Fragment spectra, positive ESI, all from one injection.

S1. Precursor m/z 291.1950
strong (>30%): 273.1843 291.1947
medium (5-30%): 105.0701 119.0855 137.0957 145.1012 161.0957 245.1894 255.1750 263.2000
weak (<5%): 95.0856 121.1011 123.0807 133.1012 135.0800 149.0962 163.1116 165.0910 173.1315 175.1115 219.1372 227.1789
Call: The ion is C18H27O3+. (p = 1.00). tR 630 s.
Peaks:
  95.0856 C7H11+
  105.0701 C8H9+
  119.0855 C9H11+
  121.1011 C9H13+
  123.0807 C8H11O+
  133.1012 C10H13+
  135.0800 C9H11O+
  137.0957 C9H13O+
  145.1012 C11H13+
  149.0962 C10H13O+
  161.0957 C11H13O+
  163.1116 C11H15O+
  165.0910 C10H13O2+
  173.1315 C13H17+
  175.1115 C12H15O+
  219.1372 C14H19O2+ loss of C4H8O
  227.1789 C17H23+ loss of CH2O2 + H2O
  245.1894 C17H25O+ loss of CH2O2
  255.1750 C18H23O+ loss of 2 H2O
  263.2000 C17H27O2+ loss of CO
  273.1843 C18H25O2+ loss of H2O
  291.1947 precursor

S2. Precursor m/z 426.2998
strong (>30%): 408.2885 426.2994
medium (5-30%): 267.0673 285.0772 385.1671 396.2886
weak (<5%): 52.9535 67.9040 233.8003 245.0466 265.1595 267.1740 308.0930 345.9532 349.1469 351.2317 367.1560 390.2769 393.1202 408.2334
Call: Likely formula C27H39NO3 ([M+H]+, ion C27H40NO3+). (p = 0.90). tR 623 s.
Structure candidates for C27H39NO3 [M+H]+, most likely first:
  CC1CCC2C(C)C3CCC4C(CC5C4C(O)CC4=CC(=O)CCC45C)C3C(=O)N2C1 0.29
  none of these 0.71
Peaks:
  267.1740 C19H23O+
  396.2886 C26H38NO2+ loss of CH2O
  408.2885 C27H38NO2+ loss of H2O
  426.2994 precursor

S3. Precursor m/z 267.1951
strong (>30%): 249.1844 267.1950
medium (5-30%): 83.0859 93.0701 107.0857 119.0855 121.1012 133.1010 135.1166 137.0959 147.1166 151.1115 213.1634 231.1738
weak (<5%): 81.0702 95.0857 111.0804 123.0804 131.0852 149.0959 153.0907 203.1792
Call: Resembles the [M+H]+ spectrum of FA 18:2;O (m/z 297.2424); the precursor differs by -C2H6. (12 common, 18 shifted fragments) That gives C16H26O3 ([M+H]+). The formula is firmer than the structure. tR 630 s.
Peaks:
  81.0702 C6H9+
  83.0859 C6H11+
  93.0701 C7H9+
  95.0857 C7H11+
  107.0857 C8H11+
  111.0804 C7H11O+
  119.0855 C9H11+
  121.1012 C9H13+
  123.0804 C8H11O+
  131.0852 C10H11+
  133.1010 C10H13+
  135.1166 C10H15+
  137.0959 C9H13O+
  147.1166 C11H15+
  149.0959 C10H13O+
  151.1115 C10H15O+
  203.1792 C15H23+ loss of CH2O2 + H2O
  213.1634 C16H21+ loss of 3 H2O
  231.1738 C16H23O+ loss of 2 H2O
  249.1844 C16H25O2+ loss of H2O
  267.1950 precursor

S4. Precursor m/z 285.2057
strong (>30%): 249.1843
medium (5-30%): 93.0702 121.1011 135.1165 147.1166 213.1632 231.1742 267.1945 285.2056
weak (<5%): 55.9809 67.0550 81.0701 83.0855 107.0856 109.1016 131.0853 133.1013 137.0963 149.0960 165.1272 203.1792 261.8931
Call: The ion is C16H29O4+. (p = 1.00). tR 631 s.
Peaks:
  67.0550 C5H7+
  81.0701 C6H9+
  93.0702 C7H9+
  121.1011 C9H13+
  131.0853 C10H11+
  133.1013 C10H13+
  135.1165 C10H15+
  147.1166 C11H15+
  213.1632 C16H21+ loss of H8O4
  231.1742 C16H23O+ loss of 3 H2O
  249.1843 C16H25O2+ loss of 2 H2O
  267.1945 C16H27O3+ loss of H2O
  285.2056 precursor

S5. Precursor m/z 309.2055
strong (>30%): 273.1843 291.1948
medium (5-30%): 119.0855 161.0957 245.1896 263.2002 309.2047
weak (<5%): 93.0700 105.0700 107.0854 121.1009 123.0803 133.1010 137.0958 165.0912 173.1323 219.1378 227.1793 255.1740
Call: The ion is C18H29O4+. (p = 1.00). tR 629 s.
Peaks:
  119.0855 C9H11+
  161.0957 C11H13O+
  219.1378 C14H19O2+ loss of C4H10O2
  245.1896 C17H25O+ loss of CH2O2 + H2O
  255.1740 C18H23O+ loss of 3 H2O
  263.2002 C17H27O2+ loss of CH2O2
  273.1843 C18H25O2+ loss of 2 H2O
  291.1948 C18H27O3+ loss of H2O
  309.2047 precursor

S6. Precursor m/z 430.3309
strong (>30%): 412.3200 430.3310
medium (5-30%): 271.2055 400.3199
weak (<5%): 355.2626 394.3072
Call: The ion is C27H44NO3+. Class: Steroids and steroid derivatives. (p = 1.00). tR 621 s.
Peaks:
  271.2055 C19H27O+
  400.3199 C26H42NO2+ loss of CH2O
  412.3200 C27H42NO2+ loss of H2O
  430.3310 precursor

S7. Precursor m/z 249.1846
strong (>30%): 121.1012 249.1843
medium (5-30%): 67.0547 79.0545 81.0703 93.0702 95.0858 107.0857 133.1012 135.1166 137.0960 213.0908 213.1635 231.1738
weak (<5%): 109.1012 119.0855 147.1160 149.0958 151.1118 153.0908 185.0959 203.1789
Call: The ion is C16H25O2+. (p = 1.00). tR 627 s.
Peaks:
  67.0547 C5H7+
  79.0545 C6H7+
  81.0703 C6H9+
  93.0702 C7H9+
  95.0858 C7H11+
  107.0857 C8H11+
  109.1012 C8H13+
  119.0855 C9H11+
  121.1012 C9H13+
  133.1012 C10H13+
  135.1166 C10H15+
  137.0960 C9H13O+
  147.1160 C11H15+
  149.0958 C10H13O+
  151.1118 C10H15O+ loss of C6H10O
  153.0908 C9H13O2+ loss of C7H12
  203.1789 C15H23+ loss of CH2O2
  213.1635 C16H21+ loss of 2 H2O
  231.1738 C16H23O+ loss of H2O
  249.1843 precursor

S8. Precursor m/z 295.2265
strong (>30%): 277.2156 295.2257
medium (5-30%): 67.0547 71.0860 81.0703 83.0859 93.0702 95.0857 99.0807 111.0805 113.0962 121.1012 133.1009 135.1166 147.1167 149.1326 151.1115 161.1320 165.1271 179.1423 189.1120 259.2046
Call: The ion is C18H31O3+. Class: Fatty Acyls. (p = 1.00). tR 622 s.
Peaks:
  67.0547 C5H7+
  71.0860 C5H11+
  81.0703 C6H9+
  83.0859 C6H11+
  93.0702 C7H9+
  95.0857 C7H11+
  99.0807 C6H11O+
  111.0805 C7H11O+
  113.0962 C7H13O+
  121.1012 C9H13+
  133.1009 C10H13+
  135.1166 C10H15+
  147.1167 C11H15+
  149.1326 C11H17+
  151.1115 C10H15O+
  161.1320 C12H17+
  165.1271 C11H17O+
  179.1423 C12H19O+
  259.2046 C18H27O+ loss of 2 H2O
  277.2156 C18H29O2+ loss of H2O
  295.2257 precursor

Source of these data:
Species: Solanum swartzianum
Mass spectrometer: Q Exactive Plus
Preparation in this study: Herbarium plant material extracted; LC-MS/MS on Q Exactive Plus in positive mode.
Method: positive mode, Q Exactive Plus
Material: herbarium plant specimen
Dataset: RFA Herbarium Solanum samples 2018
Accession: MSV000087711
